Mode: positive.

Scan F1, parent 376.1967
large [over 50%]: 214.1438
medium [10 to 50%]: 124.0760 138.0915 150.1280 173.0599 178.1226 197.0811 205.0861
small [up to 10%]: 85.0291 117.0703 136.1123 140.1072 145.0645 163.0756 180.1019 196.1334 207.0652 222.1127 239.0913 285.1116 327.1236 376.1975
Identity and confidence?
Ion C17H30NO8+, likely [M+H]+ of C17H29NO8; structure open. CE 27.5.
Peak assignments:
  376.1975 C17H30NO8+ (precursor)
  214.1438 C11H20NO3+
  205.0861 C12H13O3+
  197.0811 C10H13O4+
  196.1334 C11H18NO2+
  180.1019 C10H14NO2+
  178.1226 C11H16NO+
  173.0599 C11H9O2+
  163.0756 C10H11O2+
  150.1280 C10H16N+
  138.0915 C8H12NO+
  124.0760 C7H10NO+
  117.0703 C9H9+
  85.0291 C4H5O2+

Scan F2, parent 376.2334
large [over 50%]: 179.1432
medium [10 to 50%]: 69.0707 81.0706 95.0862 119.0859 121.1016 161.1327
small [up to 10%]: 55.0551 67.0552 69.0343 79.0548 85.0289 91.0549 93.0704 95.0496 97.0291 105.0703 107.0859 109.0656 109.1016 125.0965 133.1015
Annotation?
Ion C18H34NO7+, likely [M+NH4]+ of C18H30O7; structure open. CE 27.5.
Peak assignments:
  179.1432 C12H19O+
  161.1327 C12H17+
  121.1016 C9H13+
  119.0859 C9H11+
  109.1016 C8H13+
  107.0859 C8H11+
  105.0703 C8H9+
  95.0862 C7H11+
  93.0704 C7H9+
  81.0706 C6H9+
  79.0548 C6H7+
  69.0707 C5H9+
  67.0552 C5H7+
  55.0551 C4H7+

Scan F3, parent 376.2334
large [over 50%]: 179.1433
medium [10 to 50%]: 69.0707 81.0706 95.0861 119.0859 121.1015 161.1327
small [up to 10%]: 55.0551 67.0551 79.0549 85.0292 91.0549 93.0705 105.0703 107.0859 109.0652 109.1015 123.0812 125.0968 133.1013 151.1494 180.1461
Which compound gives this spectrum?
Ion C18H34NO7+, likely [M+NH4]+ of C18H30O7; structure open. CE 27.5.
Peak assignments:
  179.1433 C12H19O+
  161.1327 C12H17+
  121.1015 C9H13+
  119.0859 C9H11+
  109.1015 C8H13+
  107.0859 C8H11+
  105.0703 C8H9+
  95.0861 C7H11+
  93.0705 C7H9+
  81.0706 C6H9+
  79.0549 C6H7+
  69.0707 C5H9+

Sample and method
Source given for the study: Calliandra haematocephala
MS platform: Q Exactive
Study: Reference metabolome of Calliandra haematocephala, several tissues, redundant spectra removed
